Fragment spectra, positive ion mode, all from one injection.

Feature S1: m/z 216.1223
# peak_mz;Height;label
56.964;9;
70.065;39;C4H8N+
71.049;21;C4H7O+
81.033;8;C5H5O+
83.048;9;C5H7O+
84.080;16;C5H10N+
84.959;15;
126.090;63;C7H12NO+ loss of C3H6O3
198.111;83;C10H16NO3+ loss of H2O
216.122;100;precursor
Annotation: Likely formula C10H17NO4 ([M+H]+, ion C10H18NO4+). Estimated probability 0.74. RT = 1.4 min

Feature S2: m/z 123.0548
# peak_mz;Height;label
53.038;8;C4H5+ loss of C2H2N2O
80.049;92;C5H6N+ loss of HNCO
96.044;29;C5H6NO+ loss of HCN
105.003;4;
123.054;100;precursor
Annotation: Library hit: Nicotinamide; C6H6N2O; [M+H]+; NC(=O)c1cccnc1. RT = 1.4 min

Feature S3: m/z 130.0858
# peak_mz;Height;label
56.049;46;C3H6N+ loss of C3H6O2
58.065;17;C3H8N+ loss of C3H4O2
60.044;13;C2H6NO+ loss of C4H6O
68.049;19;C4H6N+ loss of C2H6O2
74.059;41;C3H8NO+ loss of C3H4O
86.005;15;
86.059;41;C4H8NO+ loss of C2H4O
86.096;100;C5H12N+ loss of CO2
90.054;16;C3H8NO2+ loss of C3H4
117.056;16;
Annotation: The ion is C6H12NO2+. May be an in-source fragment. Estimated probability 0.92. RT = 1.5 min

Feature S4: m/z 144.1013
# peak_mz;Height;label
55.054;11;C4H7+ loss of C3H7NO2
56.049;18;C3H6N+ loss of C4H8O2
58.065;26;C3H8N+ loss of C4H6O2
70.065;56;C4H8N+ loss of C3H6O2
84.044;18;C4H6NO+ loss of C3H8O
84.080;19;C5H10N+ loss of C2H4O2
98.059;90;C5H8NO+ loss of C2H6O
98.096;60;C6H12N+ loss of CH2O2
126.054;9;
144.101;100;precursor
Annotation: The ion is C7H14NO2+. Estimated probability 0.99. RT = 1.5 min

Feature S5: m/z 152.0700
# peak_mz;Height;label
79.054;30;C6H7+ loss of C2H3NO2
80.049;41;C5H6N+ loss of C3H4O2
96.044;19;C5H6NO+ loss of C3H4O
96.080;17;C6H10N+ loss of C2O2
106.064;45;C7H8N+ loss of CH2O2
108.044;18;C6H6NO+ loss of C2H4O
110.059;89;C6H8NO+ loss of C2H2O
124.075;40;C7H10NO+ loss of CO
134.059;31;C8H8NO+ loss of H2O
152.070;100;precursor
Annotation: The ion is C8H10NO2+. Estimated probability 1.00. RT = 1.5 min

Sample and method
Organism: Homo sapiens
Instrument: Orbitrap Fusion Lumos
Study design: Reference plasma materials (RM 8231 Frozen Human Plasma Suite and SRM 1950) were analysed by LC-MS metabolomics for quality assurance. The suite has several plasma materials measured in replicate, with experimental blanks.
Run details: group: suite 3 material C; extract: cold ethanol protein precipitation; material: plasma (NIST RM 8231 suite); method: C18 HSS T3, positive mode
Data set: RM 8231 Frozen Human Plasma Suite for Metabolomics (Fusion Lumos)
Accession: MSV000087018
